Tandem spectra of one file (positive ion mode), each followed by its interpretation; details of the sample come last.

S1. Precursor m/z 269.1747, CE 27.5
55.055[20] [C4H7+]|57.034[25] [C3H5O+]|67.055[81] [C5H7+]|69.071[24] [C5H9+]|79.055[45] [C6H7+]|81.071[100] [C6H9+]|83.086[18] [C6H11+]|91.055[30] [C7H7+]|93.070[72] [C7H9+]|95.086[28] [C7H11+]|97.065[19] [C6H9O+]|107.086[33] [C8H11+]|121.101[21] [C9H13+]|133.101[18] [C10H13+]|149.133[46] [C11H17+]|159.117[37] [C12H15+]|195.138[18] [C12H19O2+ loss of C3H6O2]|269.174[90] [precursor]
-> Composition C15H25O4+; not identified further.

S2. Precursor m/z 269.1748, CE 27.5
55.055[21] [C4H7+]|57.034[25] [C3H5O+]|67.055[77] [C5H7+]|69.071[29] [C5H9+]|79.055[46] [C6H7+]|81.071[98] [C6H9+]|83.086[21] [C6H11+]|91.055[27] [C7H7+]|93.070[77] [C7H9+]|95.086[29] [C7H11+]|107.086[34] [C8H11+]|121.101[19] [C9H13+]|133.101[19] [C10H13+]|149.133[45] [C11H17+]|159.117[40] [C12H15+]|177.127[24] [C12H17O+ loss of C3H8O3]|195.138[19] [C12H19O2+ loss of C3H6O2]|269.175[100] [precursor]
-> Composition C15H25O4+; not identified further.

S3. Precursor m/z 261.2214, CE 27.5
67.055[30] [C5H7+]|79.055[41] [C6H7+]|81.071[36] [C6H9+]|91.055[21] [C7H7+]|93.070[54] [C7H9+]|95.086[26] [C7H11+]|105.070[13] [C8H9+]|107.086[33] [C8H11+]|109.102[11] [C8H13+]|119.086[12] [C9H11+]|121.101[32] [C9H13+]|133.101[11] [C10H13+]|135.117[27] [C10H15+]|145.101[11] [C11H13+]|149.133[22] [C11H17+]|163.148[16] [C12H19+ loss of C6H10O]|243.211[27] [C18H27+ loss of H2O]|261.221[100] [precursor]
-> Composition C18H29O+; not identified further.

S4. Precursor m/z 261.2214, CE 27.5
67.055[29] [C5H7+]|79.055[38] [C6H7+]|81.071[34] [C6H9+]|91.055[19] [C7H7+]|93.070[50] [C7H9+]|95.086[26] [C7H11+]|105.070[13] [C8H9+]|107.086[35] [C8H11+]|119.086[13] [C9H11+]|121.101[34] [C9H13+]|131.086[11] [C10H11+]|135.117[27] [C10H15+]|145.101[13] [C11H13+]|149.133[22] [C11H17+]|163.148[15] [C12H19+ loss of C6H10O]|215.180[18] [C16H23+ loss of C2H6O]|243.211[26] [C18H27+ loss of H2O]|261.221[100] [precursor]
-> Composition C18H29O+; not identified further.

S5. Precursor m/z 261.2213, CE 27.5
67.055[28] [C5H7+]|79.055[36] [C6H7+]|81.071[33] [C6H9+]|91.055[18] [C7H7+]|93.070[52] [C7H9+]|95.086[24] [C7H11+]|105.070[13] [C8H9+]|107.086[34] [C8H11+]|119.086[11] [C9H11+]|121.101[33] [C9H13+]|131.086[10] [C10H11+]|133.101[10] [C10H13+]|135.117[26] [C10H15+]|145.101[12] [C11H13+]|149.133[21] [C11H17+]|163.148[17] [C12H19+ loss of C6H10O]|243.211[26] [C18H27+ loss of H2O]|261.221[100] [precursor]
-> Composition C18H29O+; not identified further.

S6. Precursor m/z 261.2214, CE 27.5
55.055[10] [C4H7+]|67.055[29] [C5H7+]|79.055[36] [C6H7+]|81.071[33] [C6H9+]|91.055[18] [C7H7+]|93.070[50] [C7H9+]|95.086[25] [C7H11+]|105.070[13] [C8H9+]|107.086[33] [C8H11+]|119.086[10] [C9H11+]|121.101[30] [C9H13+]|131.086[10] [C10H11+]|135.117[26] [C10H15+]|145.101[10] [C11H13+]|149.133[21] [C11H17+]|163.148[18] [C12H19+ loss of C6H10O]|243.211[26] [C18H27+ loss of H2O]|261.221[100] [precursor]
-> Composition C18H29O+; not identified further.

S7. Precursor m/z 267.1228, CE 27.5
67.055[9] [C5H7+]|81.034[31] [C5H5O+]|81.071[11] [C6H9+]|88.040[9]|91.055[20] [C7H7+]|92.058[9]|93.070[8] [C7H9+]|95.050[8] [C6H7O+]|102.055[14]|105.070[10] [C8H9+]|129.070[16] [C10H9+]|131.086[15] [C10H11+]|159.081[20] [C11H11O+]|187.075[14] [C12H11O2+ loss of C2H8O3]|189.091[10] [C12H13O2+ loss of C2H6O3]|204.078[8]|249.112[100] [C14H17O4+ loss of H2O]|267.121[9] [precursor]
-> C14H19O5+; most likely C14H18O5 as [M+H]+. No structure assigned.

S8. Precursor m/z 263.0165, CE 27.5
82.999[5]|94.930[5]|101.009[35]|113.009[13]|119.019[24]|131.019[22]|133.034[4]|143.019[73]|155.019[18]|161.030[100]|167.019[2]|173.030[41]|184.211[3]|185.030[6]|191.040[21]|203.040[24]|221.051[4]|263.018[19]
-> Not annotated.

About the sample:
Organism listed for the study: Coffea arabica
Instrument: Q Exactive
Title: Reference metabolome of Coffea arabica, several tissues, redundant spectra removed
